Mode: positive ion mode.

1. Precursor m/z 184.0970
72.0808 = 2.0% <C4H10N+>; 83.0491 = 2.0% <C5H7O+>; 97.0648 = 3.7% <C6H9O+ (loss of C3H5NO2)>; 111.0441 = 2.6% <C6H7O2+ (loss of C3H7NO)>; 111.0805 = 2.1% <C7H11O+ (loss of C2H3NO2)>; 121.0648 = 2.7% <C8H9O+ (loss of CH5NO2)>; 123.0441 = 2.4% <C7H7O2+ (loss of C2H7NO)>; 124.0758 = 2.3% <C7H10NO+ (loss of C2H4O2)>; 125.0597 = 28.7% <C7H9O2+ (loss of C2H5NO)>; 139.0754 = 39.2% <C8H11O2+ (loss of CH3NO)>; 140.0788 = 2.0%; 142.0499 = 3.4% <C6H8NO3+ (loss of C3H6)>; 142.0863 = 3.0% <C7H12NO2+ (loss of C2H2O)>; 157.0860 = 5.2% <C8H13O3+ (loss of HCN)>; 165.0912 = 2.2%; 166.0860 = 10.1% <C9H12NO2+ (loss of H2O)>; 167.0703 = 21.2% <C9H11O3+ (loss of NH3)>; 184.0967 = 100.0% <C9H14NO3+ precursor>
Result: C9H14NO3+; most likely C9H13NO3 as [M+H]+. No structure assigned. Retention time: 330 s.
Candidates for C9H13NO3 [M+H]+, with the chance of each: 3-Aipta, CC(=O)C1=C(O)C(C(C)C)NC1=O (15%); other (85%)

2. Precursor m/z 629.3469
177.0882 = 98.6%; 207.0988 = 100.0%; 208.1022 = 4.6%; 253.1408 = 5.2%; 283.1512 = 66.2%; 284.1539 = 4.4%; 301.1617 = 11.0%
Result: No confident match or formula. Retention time: 330 s.

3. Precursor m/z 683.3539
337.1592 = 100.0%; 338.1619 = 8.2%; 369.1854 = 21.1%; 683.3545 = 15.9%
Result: No annotation. Retention time: 331 s.

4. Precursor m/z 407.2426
95.0492 = 36.1% <C6H7O+>; 105.0699 = 28.0% <C8H9+>; 107.0856 = 19.4% <C8H11+>; 109.1013 = 92.1% <C8H13+>; 119.0856 = 41.2% <C9H11+>; 123.0441 = 35.9% <C7H7O2+>; 133.1013 = 23.9% <C10H13+>; 141.0547 = 44.3% <C7H9O3+>; 145.1012 = 32.1% <C11H13+>; 147.1169 = 49.6% <C11H15+>; 187.1482 = 27.7% <C14H19+>; 189.1639 = 42.8% <C14H21+>; 221.1169 = 19.9% <C13H17O3+>; 247.1323 = 21.5% <C15H19O3+>; 273.1488 = 18.0% <C17H21O3+>; 293.1901 = 26.8% <C21H25O+>; 311.2005 = 53.5% <C21H27O2+ (loss of C2H8O4)>; 329.2110 = 100.0% <C21H29O3+ (loss of C2H6O3)>
Result: C23H35O6+; most likely C23H34O6 as [M+H]+. No structure assigned. Class: Prenol lipids. Retention time: 331 s.

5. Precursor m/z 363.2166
81.0699 = 22.0% <C6H9+>; 95.0492 = 18.8% <C6H7O+>; 95.0856 = 22.8% <C7H11+>; 107.0855 = 22.1% <C8H11+>; 109.1012 = 18.3% <C8H13+>; 123.0441 = 55.7% <C7H7O2+>; 141.0547 = 19.5% <C7H9O3+>; 145.1012 = 26.1% <C11H13+>; 159.1169 = 40.3% <C12H15+>; 187.1482 = 34.2% <C14H19+>; 201.0913 = 16.8% <C13H13O2+>; 201.1639 = 100.0% <C15H21+>; 205.1588 = 20.5% <C14H21O+>; 223.1692 = 37.5% <C14H23O2+>; 309.1849 = 25.8% <C21H25O2+ (loss of 3 H2O)>; 327.1958 = 46.5% <C21H27O3+ (loss of 2 H2O)>; 345.2057 = 69.5% <C21H29O4+ (loss of H2O)>; 363.2162 = 86.1% <C21H31O5+ precursor>
Result: C21H31O5+; most likely C21H30O5 as [M+H]+. No structure assigned. Retention time: 332 s.

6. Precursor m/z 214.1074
57.0702 = 10.5% <C4H9+>; 85.0648 = 6.7% <C5H9O+>; 86.0965 = 7.0% <C5H12N+>; 105.0336 = 32.1% <C7H5O+>; 106.0369 = 4.5%; 135.0441 = 18.1% <C8H7O2+ (loss of C2H9NO2)>; 172.0968 = 100.0% <C8H14NO3+ (loss of C2H2O)>; 173.1002 = 4.7%; 214.1101 = 19.5%
Result: The ion is C10H16NO4+. Retention time: 332 s.

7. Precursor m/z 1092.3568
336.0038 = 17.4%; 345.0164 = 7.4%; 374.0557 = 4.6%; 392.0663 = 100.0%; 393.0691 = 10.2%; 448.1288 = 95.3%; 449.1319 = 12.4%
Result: No confident match or formula. Retention time: 333 s.

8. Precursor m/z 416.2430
74.0601 = 32.0% <C3H8NO+>; 84.0444 = 35.6% <C4H6NO+>; 102.0550 = 54.4% <C4H8NO2+>; 119.0856 = 54.8% <C9H11+>; 120.0656 = 66.5% <C4H10NO3+>; 135.0441 = 48.3% <C8H7O2+>; 152.0342 = 55.2% <C7H6NO3+>; 159.1168 = 32.4% <C12H15+>; 173.1325 = 44.8% <C13H17+>; 188.0554 = 100.0% <C7H10NO5+>; 210.1126 = 34.7% <C11H16NO3+>; 213.1638 = 36.6% <C16H21+>; 229.1952 = 40.9% <C17H25+>; 251.1795 = 36.5% <C19H23+>; 271.2058 = 83.5% <C19H27O+>; 370.2378 = 35.5% <C23H32NO3+ (loss of CH2O2)>; 398.2322 = 59.1% <C24H32NO4+ (loss of H2O)>; 416.2427 = 52.6% <C24H34NO5+ precursor>
Result: C24H34NO5+; most likely C24H33NO5 as [M+H]+. No structure assigned. Retention time: 333 s.

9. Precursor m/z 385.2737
81.0699 = 85.8% <C6H9+>; 93.0699 = 68.9% <C7H9+>; 95.0855 = 100.0% <C7H11+>; 105.0699 = 40.6% <C8H9+>; 107.0855 = 97.3% <C8H11+>; 109.1012 = 63.6% <C8H13+>; 119.0856 = 49.9% <C9H11+>; 121.1012 = 72.4% <C9H13+>; 133.1012 = 38.8% <C10H13+>; 135.1168 = 61.3% <C10H15+>; 147.1168 = 39.2% <C11H15+>; 149.1325 = 54.4% <C11H17+>; 159.1168 = 41.4% <C12H15+>; 185.1325 = 35.7% <C14H17+>; 215.1793 = 39.9% <C16H23+>; 231.1379 = 38.8% <C15H19O2+>; 367.2630 = 48.6% <C25H35O2+ (loss of H2O)>; 385.2736 = 80.9% <C25H37O3+ precursor>
Result: The ion is C25H37O3+. Class: Prenol lipids. Retention time: 333 s.

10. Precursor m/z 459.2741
71.0856 = 32.3% <C5H11+>; 97.0648 = 21.7% <C6H9O+>; 99.0441 = 95.9% <C5H7O2+>; 109.0648 = 15.0% <C7H9O+>; 127.0390 = 35.1% <C6H7O3+>; 265.1587 = 11.4% <C19H21O+>; 267.1743 = 81.1% <C19H23O+>; 268.1779 = 11.6%; 275.0552 = 41.3% <C14H11O6+>; 285.1851 = 12.3% <C19H25O2+>; 295.2054 = 10.6% <C21H27O+>; 297.2212 = 49.4% <C21H29O+>; 377.2472 = 14.2% <C26H33O2+ (loss of CH6O4)>; 395.2567 = 41.3% <C26H35O3+ (loss of CH2O2 + H2O)>; 423.2496 = 49.3%; 424.2522 = 11.3%; 441.2602 = 39.1%; 459.2733 = 100.0% <C27H39O6+ precursor>
Result: Tentative composition C27H39O6+. Retention time: 334 s.

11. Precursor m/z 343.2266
67.0544 = 14.9% <C5H7+>; 95.0492 = 18.0% <C6H7O+>; 107.0855 = 9.5% <C8H11+>; 109.1012 = 100.0% <C8H13+>; 119.0855 = 7.6% <C9H11+>; 123.0440 = 20.5% <C7H7O2+>; 133.1012 = 8.3% <C10H13+>; 145.1012 = 11.3% <C11H13+>; 147.1168 = 12.1% <C11H15+>; 155.0703 = 13.7% <C8H11O3+>; 187.1481 = 12.3% <C14H19+>; 189.1638 = 11.9% <C14H21+>; 199.1481 = 9.1% <C15H19+>; 261.1483 = 9.2% <C16H21O3+ (loss of C6H10)>; 293.1892 = 8.2% <C21H25O+ (loss of CH6O2)>; 311.2002 = 8.2% <C21H27O2+ (loss of CH4O)>; 325.2163 = 8.1% <C22H29O2+ (loss of H2O)>; 343.2279 = 29.0% <C22H31O3+ precursor>
Result: The ion is C22H31O3+. Class: Prenol lipids. Retention time: 334 s.

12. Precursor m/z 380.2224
98.0237 = 17.3% <C4H4NO2+>; 138.0550 = 14.0% <C7H8NO2+>; 152.0706 = 16.3% <C8H10NO2+>; 159.1169 = 10.6% <C12H15+>; 170.0448 = 10.7%; 170.0811 = 13.0% <C8H12NO3+>; 192.1020 = 19.2% <C11H14NO2+>; 211.1482 = 12.9% <C16H19+>; 225.1638 = 11.8% <C17H21+>; 237.1638 = 24.6% <C18H21+>; 251.1794 = 10.7% <C19H23+>; 279.1745 = 12.9% <C20H23O+>; 305.1534 = 10.5% <C21H21O2+ (loss of C3H9NO)>; 308.1651 = 10.3% <C20H22NO2+ (loss of C4H8O)>; 336.1957 = 25.9% <C22H26NO2+ (loss of C2H4O)>; 352.2272 = 11.4% <C23H30NO2+ (loss of CO)>; 362.2111 = 10.7% <C24H28NO2+ (loss of H2O)>; 380.2218 = 100.0% <C24H30NO3+ precursor>
Result: The ion is C24H30NO3+. Retention time: 334 s.

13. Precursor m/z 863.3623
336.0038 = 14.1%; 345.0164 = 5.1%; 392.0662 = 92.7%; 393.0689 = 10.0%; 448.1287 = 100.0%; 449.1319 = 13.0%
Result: Unassigned. Retention time: 334 s.

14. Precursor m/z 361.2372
67.0544 = 18.9% <C5H7+>; 81.0699 = 26.0% <C6H9+>; 95.0491 = 50.2% <C6H7O+>; 95.0855 = 25.0% <C7H11+>; 107.0855 = 21.2% <C8H11+>; 109.1012 = 100.0% <C8H13+>; 119.0855 = 23.6% <C9H11+>; 123.0440 = 71.4% <C7H7O2+>; 133.1012 = 21.3% <C10H13+>; 145.1012 = 35.6% <C11H13+>; 147.1168 = 31.4% <C11H15+>; 155.0703 = 32.5% <C8H11O3+>; 187.1482 = 34.4% <C14H19+>; 189.1638 = 30.4% <C14H21+>; 235.1321 = 21.2% <C14H19O3+>; 311.2003 = 18.9% <C21H27O2+ (loss of CH6O2)>; 343.1894 = 40.9%; 343.2268 = 42.2% <C22H31O3+ (loss of H2O)>
Result: The ion is C22H33O4+. Retention time: 335 s.

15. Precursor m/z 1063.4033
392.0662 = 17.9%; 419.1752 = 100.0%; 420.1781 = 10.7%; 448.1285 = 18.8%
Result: Unassigned. Retention time: 336 s.

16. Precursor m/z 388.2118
109.1012 = 37.0% <C8H13+>; 126.0550 = 17.5% <C6H8NO2+>; 138.0550 = 17.9% <C7H8NO2+>; 144.0655 = 28.9% <C6H10NO3+>; 145.1012 = 12.5% <C11H13+>; 152.0705 = 30.7% <C8H10NO2+>; 159.1169 = 16.8% <C12H15+>; 173.1325 = 45.2% <C13H17+>; 180.0655 = 41.2% <C9H10NO3+>; 199.1482 = 59.9% <C15H19+>; 201.1640 = 13.3% <C15H21+>; 298.1800 = 33.4% <C19H24NO2+ (loss of C3H6O3)>; 324.1957 = 32.3% <C21H26NO2+ (loss of CH2O2 + H2O)>; 329.2110 = 26.9% <C21H29O3+ (loss of CHNO2)>; 342.2061 = 100.0% <C21H28NO3+ (loss of CH2O2)>; 343.2095 = 12.8%; 370.2010 = 25.4% <C22H28NO4+ (loss of H2O)>; 388.2116 = 56.2% <C22H30NO5+ precursor>
Result: The ion is C22H30NO5+. Retention time: 336 s.

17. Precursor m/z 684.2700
336.1570 = 56.1% <C13H23FN3O6+>; 337.1594 = 100.0%; 338.1621 = 18.5%; 369.1848 = 18.9%; 394.0449 = 27.8% <C16H11FN2O9+•>; 395.0520 = 15.1%; 425.1285 = 25.2% <C23H20FNO6+•>; 469.1547 = 50.7% <C19H25N4O10+>; 534.1924 = 11.9%; 549.2202 = 12.5% <C25H33N4O10+>; 561.2125 = 13.6%; 576.2279 = 14.1% <C26H34N5O10+>; 604.2231 = 42.6%; 605.2254 = 9.1%; 622.2322 = 25.8%; 623.2375 = 9.7%; 666.2592 = 36.7% <C33H37FN5O9+ (loss of H2O)>; 667.2637 = 9.5%
Result: Level 4: C33H38FN5O10 | [M+H]+. Retention time: 337 s.

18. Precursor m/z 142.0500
55.0182 = 5.6% <C3H3O+ (loss of C3H5NO2)>; 55.0546 = 1.7% <C4H7+ (loss of C2HNO3)>; 71.0492 = 1.6% <C4H7O+ (loss of C2HNO2)>; 72.0445 = 2.6% <C3H6NO+ (loss of C3H2O2)>; 72.0808 = 1.6%; 74.0600 = 1.6%; 81.0700 = 2.4%; 84.0806 = 2.0%; 96.0445 = 3.9% <C5H6NO+ (loss of CH2O2)>; 97.0285 = 10.4% <C5H5O2+ (loss of CH3NO)>; 97.0649 = 3.4%; 100.0393 = 16.8% <C4H6NO2+ (loss of C2H2O)>; 114.0915 = 2.0%; 115.0390 = 14.1% <C5H7O3+ (loss of HCN)>; 124.0395 = 6.0% <C6H6NO2+ (loss of H2O)>; 125.0234 = 18.0% <C6H5O3+ (loss of NH3)>; 125.0597 = 1.4%; 142.0499 = 100.0% <C6H8NO3+ precursor>
Result: The ion is C6H8NO3+. Retention time: 337 s.

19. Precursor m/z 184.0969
72.0808 = 2.1% <C4H10N+>; 83.0491 = 2.0% <C5H7O+>; 97.0648 = 3.9% <C6H9O+ (loss of C3H5NO2)>; 111.0441 = 3.0% <C6H7O2+ (loss of C3H7NO)>; 111.0804 = 2.4% <C7H11O+ (loss of C2H3NO2)>; 121.0648 = 3.7% <C8H9O+ (loss of CH5NO2)>; 123.0440 = 2.2% <C7H7O2+ (loss of C2H7NO)>; 124.0757 = 2.6% <C7H10NO+ (loss of C2H4O2)>; 125.0597 = 29.6% <C7H9O2+ (loss of C2H5NO)>; 139.0753 = 38.3% <C8H11O2+ (loss of CH3NO)>; 140.0787 = 1.8%; 142.0499 = 3.4% <C6H8NO3+ (loss of C3H6)>; 142.0863 = 3.2% <C7H12NO2+ (loss of C2H2O)>; 157.0859 = 4.6% <C8H13O3+ (loss of HCN)>; 165.0910 = 2.5%; 166.0860 = 10.2% <C9H12NO2+ (loss of H2O)>; 167.0702 = 23.3% <C9H11O3+ (loss of NH3)>; 184.0966 = 100.0% <C9H14NO3+ precursor>
Result: C9H14NO3+; most likely C9H13NO3 as [M+H]+. No structure assigned. Retention time: 340 s.
Candidates for C9H13NO3 [M+H]+, with the chance of each: 3-Aipta, CC(=O)C1=C(O)C(C(C)C)NC1=O (15%); other (85%)

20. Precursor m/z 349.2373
81.0699 = 41.9% <C6H9+>; 95.0491 = 33.1% <C6H7O+>; 95.0855 = 31.9% <C7H11+>; 107.0855 = 19.1% <C8H11+>; 109.1012 = 62.0% <C8H13+>; 121.1012 = 24.0% <C9H13+>; 123.0440 = 44.6% <C7H7O2+>; 135.1169 = 21.9% <C10H15+>; 141.0546 = 41.8% <C7H9O3+>; 189.1638 = 20.4% <C14H21+>; 191.1796 = 25.6% <C14H23+>; 203.1067 = 18.5% <C13H15O2+>; 209.1899 = 19.6% <C14H25O+>; 221.1169 = 39.3% <C13H17O3+>; 295.2054 = 25.8% <C21H27O+ (loss of 3 H2O)>; 313.2160 = 48.4% <C21H29O2+ (loss of 2 H2O)>; 331.2263 = 59.7% <C21H31O3+ (loss of H2O)>; 349.2368 = 100.0% <C21H33O4+ precursor>
Result: The ion is C21H33O4+. Class: Prenol lipids. Retention time: 341 s.

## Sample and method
Species: Alternaria
Instrument: Q Exactive
Sample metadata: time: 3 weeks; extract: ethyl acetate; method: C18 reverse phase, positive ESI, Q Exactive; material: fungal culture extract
Data set: Chemical and Genetic Fungal Diversity
MassIVE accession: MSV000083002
